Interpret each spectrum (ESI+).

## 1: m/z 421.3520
89.0598 999
57.0704 655 C4H9+
71.0859 611 C5H11+
133.0860 547
85.1013 414 C6H13+
239.1490 179 C10H23O6+
177.1121 82
69.0703 43 C5H9+
421.3523 41 precursor
151.0967 41 C6H15O4+
99.1169 40
111.1168 36
107.0704 34
113.1325 34
195.1232 31
83.0858 24
73.0652 22
87.0443 21
97.1014 21
-> C23H49O6+; most likely C23H48O6 as [M+H]+. No structure assigned. Class: Organooxygen compounds. Retention 5.8 min.
Chance of each structure for C23H48O6 [M+H]+: 2-[2-[2-[2-(2-tridecoxyethoxy)ethoxy]ethoxy]ethoxy]ethanol, CCCCCCCCCCCCCOCCOCCOCCOCCOCCO 0.48; none of these 0.52

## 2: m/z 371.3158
147.0654 999 C6H11O4+
129.0548 851 C6H9O3+
111.0443 465 C6H7O2+
101.0598 384 C5H9O2+
71.0860 215 C5H11+
57.0706 144 C4H9+
309.1589 85
212.0427 80
274.8085 67
367.9823 67
260.3060 61
-> Di(2-ethylhexyl) adipate, C22H42O4, [M+H]+, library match (level 2). SMILES CCCCC(CC)COC(=O)CCCCC(=O)OCC(CC)CCCC. (Fatty Acyls). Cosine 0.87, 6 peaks. Retention 7.2 min.

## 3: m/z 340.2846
340.2845 999 precursor
298.2747 857 C18H36NO2+ loss of C2H2O
280.2641 400 C18H34NO+ loss of C2H4O2
60.0450 279 C2H6NO+
69.0704 156 C5H9+
142.1587 145 C9H20N+
322.2763 113
263.2378 99 C18H31O+ loss of C2H7NO2
172.1331 83 C9H18NO2+
109.1012 79 C8H13+
97.1011 76 C7H13+
65.0760 71
146.0049 67
-> Ion formula C20H38NO3+; adduct and structure open. Retention 6.0 min.

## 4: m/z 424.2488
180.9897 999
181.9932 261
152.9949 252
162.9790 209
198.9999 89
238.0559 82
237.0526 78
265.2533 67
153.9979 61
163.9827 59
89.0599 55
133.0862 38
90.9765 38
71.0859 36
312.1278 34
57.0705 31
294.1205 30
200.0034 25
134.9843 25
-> Unassigned. Retention 5.9 min.

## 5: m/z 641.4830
89.0598 999 C4H9O2+
133.0859 641 C6H13O3+
71.0859 507 C5H11+
57.0704 457 C4H9+
85.1013 287 C6H13+
177.1122 139 C8H17O4+
117.0913 111 C6H13O2+
87.0441 95 C4H7O2+
73.0652 85 C4H9O+
69.0703 51 C5H9+
111.1169 45 C8H15+
99.1169 41 C7H15+
107.0703 38
83.0857 37
113.1324 33
435.8724 28
125.1323 26
-> Ion formula C33H69O11+; adduct and structure open. Class: Organooxygen compounds. Retention 5.8 min.

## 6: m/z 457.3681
421.3461 999 C30H45O+ loss of 2 H2O
439.3584 369 C30H47O2+ loss of H2O
175.1485 245 C13H19+
193.1594 221 C13H21O+
215.1429 172 C15H19O+
97.0329 170
141.1783 146
-> Ion formula C30H49O3+; adduct and structure open. Retention 6.5 min.

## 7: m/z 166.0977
124.0870 999 C6H10N3+ loss of C2H2O
166.0974 639 precursor
125.0821 144
115.9643 113
84.0444 98 C4H6NO+ loss of C4H6N2
125.0709 98 C6H9N2O+ loss of C2H3N
149.0709 84 C8H9N2O+ loss of NH3
133.9748 48
148.0871 44 C8H10N3+ loss of H2O
149.0822 42
116.9718 35
125.0907 33
83.0606 27
149.0918 22
84.0640 22
121.0763 21
-> C8H12N3O+; most likely C8H11N3O as [M+H]+. No structure assigned. Class: Organonitrogen compounds. Retention 7.3 min.
Chance of each structure for C8H11N3O [M+H]+: N-(4,6-dimethylpyrimidin-2-yl)acetamide, CC(=O)Nc1nc(C)cc(C)n1 0.05; N-(2,5-dimethylpyrimidin-4-yl)acetamide, CC(=O)Nc1nc(C)ncc1C (in silico) 0.05; none of these 0.90

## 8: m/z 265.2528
265.2525 999 precursor
81.0700 526 C6H9+
95.0856 525 C7H11+
83.0857 456 C6H11+
69.0703 452 C5H9+
247.2422 390 C18H31+ loss of H2O
135.1168 385 C10H15+
97.1013 328 C7H13+
121.1014 273 C9H13+
109.1012 251 C8H13+
67.0546 183 C5H7+
149.1332 178 C11H17+
107.0855 173 C8H11+
57.0704 168 C4H9+
93.0699 158 C7H9+
55.0548 153 C4H7+
111.1168 130 C8H15+
123.1166 110 C9H15+
177.1642 104 C13H21+ loss of C5H12O
151.1480 96 C11H19+
163.1481 89 C12H19+
71.0858 85 C5H11+
165.1635 73 C12H21+
97.0649 73 C6H9O+
85.1012 71 C6H13+
71.0495 68 C4H7O+
137.1324 63 C10H17+
85.0644 45 C5H9O+
-> Lipid FA 18:1 (C18H34O2, [M+H-H2O]+), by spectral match. The chain is known only by its carbons and double bonds. Compound class: fatty acid. Retention 6.8 min.

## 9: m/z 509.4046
89.0598 999
133.0860 595
71.0859 455 C5H11+
57.0704 451 C4H9+
85.1013 387 C6H13+
177.1122 130
69.0702 50 C5H9+
111.1169 46 C8H15+
87.0442 42 C4H7O2+
99.1169 42 C7H15+
113.1325 36
73.0652 35
327.2006 32
117.0912 30
107.0702 29
97.1013 29
221.1388 22
447.3505 20
-> C27H57O8+; most likely C27H56O8 as [M+H]+. No structure assigned. Class: Organooxygen compounds. Retention 5.8 min.
Chance of each structure for C27H56O8 [M+H]+: CCCCCCCCCCCCCOCCOCCOCCOCCOCCOCCOCCO 0.30; CC(C)CCCCCCCCCCOCCOCCOCCOCCOCCOCCOCCO 0.10; none of these 0.60

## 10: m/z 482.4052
89.0598 999
133.0859 627
57.0704 542 C4H9+
71.0859 541 C5H11+
85.1013 358 C6H13+
283.1752 210 C12H27O7+
177.1122 204
465.3784 183 C25H53O7+ loss of NH3
99.1169 62 C7H15+
69.0702 52 C5H9+
111.1171 44 C8H15+
113.1327 40 C8H17+
83.0857 38
195.1224 32
73.0650 31
127.1480 30
117.0911 28
97.1012 26
239.1480 26
87.0443 26
107.0702 25
315.2890 22
-> C25H56NO7+; most likely C25H52O7 as [M+NH4]+. No structure assigned. Class: Organooxygen compounds. Retention 5.8 min.
Chance of each structure for C25H52O7 [M+NH4]+: CCCCCCCCCCCCCOCCOCCOCCOCCOCCOCCO 0.30; CC(C)CCCCCCCCCCOCCOCCOCCOCCOCCOCCO 0.10; none of these 0.60

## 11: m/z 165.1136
165.1137 999 precursor
148.0869 751 C8H10N3+ loss of NH3
83.0605 610 C4H7N2+ loss of C4H6N2
124.0870 481 C6H10N3+ loss of C2H3N
107.0604 372 C6H7N2+ loss of C2H6N2
115.9642 125
59.0609 84 C2H7N2+
123.0915 44 C7H11N2+ loss of CH2N2
116.9720 42
133.9743 41
66.0343 40 C4H4N+ loss of C4H9N3
76.0632 25
69.8863 25
94.1136 23
71.9500 23
-> Ion formula C8H13N4+; adduct and structure open. Retention 6.8 min.

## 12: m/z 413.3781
413.3787 999 precursor
395.3676 704 C29H47+ loss of H2O
159.1169 429 C12H15+
95.0855 352 C7H11+
81.0701 305 C6H9+
135.1170 254 C10H15+
71.0859 216 C5H11+
213.1639 204 C16H21+
57.0704 199 C4H9+
109.1014 184 C8H13+
173.1322 180 C13H17+
69.0701 176 C5H9+
161.1320 161 C12H17+
255.2100 153 C19H27+
121.1014 149 C9H13+
105.0699 146 C8H9+
147.1168 141 C11H15+
97.1014 135 C7H13+
123.1169 135 C9H15+
177.1276 128 C12H17O+
107.0855 126 C8H11+
145.1012 124 C11H13+
83.0857 122 C6H11+
149.1328 120 C11H17+
187.1484 118 C14H19+
163.1483 117 C12H19+
275.2736 116
133.1015 112 C10H13+
-> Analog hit: 7alpha-Hydroxycholesterol | CC(C)CCCC(C)C1CCC2C3C(O)C=C4CC(O)CCC4(C)C3CCC12C | [M+H-H2O]+ | delta +28.0313 | +C2H4. Ion formula C29H49O+. Retention 7.0 min.

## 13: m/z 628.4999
89.0598 999 C4H9O2+
133.0860 569 C6H13O3+
71.0857 391 C5H11+
57.0704 366 C4H9+
85.1013 274 C6H13+
177.1118 201 C8H17O4+
87.0441 91 C4H7O2+
442.0103 77
482.0907 71
131.0699 66 C6H11O3+
225.1602 51
-> C32H70NO10+; most likely C32H66O10 as [M+NH4]+. No structure assigned. Class: Organooxygen compounds. Retention 6.0 min.
Chance of each structure for C32H66O10 [M+NH4]+: CCCCCCCCCCCCCCOCCOCCOCCOCCOCCOCCOCCOCCOCCO 0.50; none of these 0.50

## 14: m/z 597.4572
89.0599 999 C4H9O2+
133.0861 662 C6H13O3+
71.0859 489 C5H11+
57.0704 481 C4H9+
85.1014 296 C6H13+
177.1127 140 C8H17O4+
87.0443 80 C4H7O2+
73.0652 71 C4H9O+
117.0912 65 C6H13O2+
69.0704 54 C5H9+
99.1169 48 C7H15+
111.1169 43 C8H15+
113.1326 37
107.0705 36
97.1012 26
221.1384 23
135.1012 22
125.1326 21
-> Ion formula C31H65O10+; adduct and structure open. Class: Organooxygen compounds. Retention 5.8 min.

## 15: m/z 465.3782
89.0598 999
71.0859 546 C5H11+
57.0704 542 C4H9+
133.0859 534
85.1013 342 C6H13+
177.1120 121
283.1744 83
99.1169 56 C7H15+
69.0703 44 C5H9+
111.1168 42 C8H15+
113.1324 36
107.0704 32
73.0651 27
239.1488 25
97.1015 24
83.0856 23
465.3772 21 precursor
87.0440 20
-> C25H53O7+; most likely C25H52O7 as [M+H]+. No structure assigned. Class: Organooxygen compounds. Retention 5.8 min.
Chance of each structure for C25H52O7 [M+H]+: CCCCCCCCCCCCCOCCOCCOCCOCCOCCOCCO 0.30; CC(C)CCCCCCCCCCOCCOCCOCCOCCOCCOCCO 0.12; none of these 0.58

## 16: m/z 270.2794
270.2793 999 precursor
158.1539 444 C9H20NO+
71.0859 321 C5H11+
57.0704 173 C4H9+
118.0266 57
243.9711 52
175.9053 48
128.9859 42
128.8804 40
-> C17H36NO+; most likely C17H35NO as [M+H]+. No structure assigned. Retention 6.4 min.
Chance of each structure for C17H35NO [M+H]+: N,N-bis(2-ethylhexyl)formamide, CCCCC(CC)CN(C=O)CC(CC)CCCC 0.28; N,N-dioctylformamide, CCCCCCCCN(C=O)CCCCCCCC 0.06; N-octylnonanamide, CCCCCCCCNC(=O)CCCCCCCC 0.04; none of these 0.62

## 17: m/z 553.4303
89.0598 999 C4H9O2+
133.0859 575 C6H13O3+
71.0859 445 C5H11+
57.0704 442 C4H9+
85.1013 297 C6H13+
177.1120 163 C8H17O4+
69.0704 62 C5H9+
73.0650 59 C4H9O+
99.1168 53 C7H15+
87.0442 49 C4H7O2+
117.0909 39
107.0703 36
113.1323 36
111.1168 36
125.1326 30
83.0857 28
371.2262 23
-> Ion formula C29H61O9+; adduct and structure open. Class: Organooxygen compounds. Retention 5.8 min.

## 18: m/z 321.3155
321.3155 999 precursor
83.0857 640 C6H11+
69.0703 636 C5H9+
95.0854 548 C7H11+
97.1013 523 C7H13+
81.0702 475 C6H9+
303.3058 395 C22H39+ loss of H2O
109.1012 368 C8H13+
57.0704 263 C4H9+
121.1010 259 C9H13+
111.1168 252 C8H15+
123.1169 228 C9H15+
135.1169 222 C10H15+
67.0546 220 C5H7+
71.0859 179 C5H11+
55.0548 177 C4H7+
163.1487 134 C12H19+
107.0853 117 C8H11+
93.0699 109 C7H9+
125.1325 104 C9H17+
149.1326 98 C11H17+
85.1013 95 C6H13+
137.1326 80 C10H17+
177.1637 79 C13H21+
139.1116 64 C9H15O+
79.0544 63 C6H7+
179.0741 50
-> Ion formula C22H41O+; adduct and structure open. Class: Fatty Acyls. Retention 6.7 min.

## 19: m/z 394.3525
89.0598 999
195.1227 804 C8H19O5+
71.0858 776 C5H11+
57.0704 709 C4H9+
85.1013 508 C6H13+
133.0859 506
377.3261 492 C21H45O5+ loss of NH3
177.1125 103
99.1169 77 C7H15+
107.0702 63 C4H11O3+
151.0967 52 C6H15O4+
113.1323 49 C8H17+
97.1013 44 C7H13+
377.3723 43
69.0703 40 C5H9+
111.1169 29
377.4226 28
83.0855 25
262.9459 24
125.1335 24
-> C21H48NO5+; most likely C21H44O5 as [M+NH4]+. No structure assigned. Class: Organooxygen compounds. Retention 5.8 min.
Chance of each structure for C21H44O5 [M+NH4]+: 2-[2-[2-(2-tridecoxyethoxy)ethoxy]ethoxy]ethanol, CCCCCCCCCCCCCOCCOCCOCCOCCO 0.30; 2-[2-[2-[2-(11-methyldodecoxy)ethoxy]ethoxy]ethoxy]ethanol, CC(C)CCCCCCCCCCOCCOCCOCCOCCO 0.05; none of these 0.65

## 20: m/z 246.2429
246.2427 999 precursor
57.0705 138 C4H9+
88.0759 101
106.0862 94
228.2316 71 C14H30NO+ loss of H2O
201.9682 45
149.0229 37
74.0859 34
51.0297 30
-> Ion formula C14H32NO2+; adduct and structure open. Retention 6.9 min.

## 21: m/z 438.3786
89.0598 999
133.0859 652
71.0858 628 C5H11+
57.0704 589 C4H9+
85.1013 438 C6H13+
239.1490 396 C10H23O6+
421.3524 311 C23H49O6+ loss of NH3
177.1123 126
99.1169 77 C7H15+
69.0703 53 C5H9+
113.1325 51 C8H17+
195.1229 48 C8H19O5+
151.0964 47 C6H15O4+
107.0701 37
83.0859 34
111.1171 33
97.1013 29
127.1482 29
73.0651 22
-> C23H52NO6+; most likely C23H48O6 as [M+NH4]+. No structure assigned. Class: Organooxygen compounds. Retention 5.8 min.
Chance of each structure for C23H48O6 [M+NH4]+: 2-[2-[2-[2-(2-tridecoxyethoxy)ethoxy]ethoxy]ethoxy]ethanol, CCCCCCCCCCCCCOCCOCCOCCOCCOCCO 0.30; none of these 0.70

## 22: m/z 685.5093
89.0598 999 C4H9O2+
133.0860 475 C6H13O3+
71.0859 461 C5H11+
57.0704 397 C4H9+
85.1013 267 C6H13+
177.1121 109 C8H17O4+
87.0442 93 C4H7O2+
117.0912 85 C6H13O2+
73.0650 72 C4H9O+
99.1166 47 C7H15+
107.0703 39
416.1638 38
170.1485 36
648.5994 34
353.6607 33
443.3341 33
379.9657 33
177.1269 29
50.9474 25
-> C35H73O12+; most likely C35H72O12 as [M+H]+. No structure assigned. Class: Organooxygen compounds. Retention 5.8 min.
Chance of each structure for C35H72O12 [M+H]+: CCCCCCCCCCCCCOCCOCCOCCOCCOCCOCCOCCOCCOCCOCCOCCO 0.30; CC(C)CCCCCCCCCCOCCOCCOCCOCCOCCOCCOCCOCCOCCOCCOCCO 0.09; CCCCCCC(C)CCCCCOCCOCCOCCOCCOCCOCCOCCOCCOCCOCCOCCO (in silico) 0.03; none of these 0.58

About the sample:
Instrument: Q Exactive
Study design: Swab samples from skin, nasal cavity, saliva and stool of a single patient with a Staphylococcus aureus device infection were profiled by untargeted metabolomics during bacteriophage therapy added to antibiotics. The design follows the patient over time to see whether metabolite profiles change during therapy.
Run type: blank
Dataset: Bacteriophage
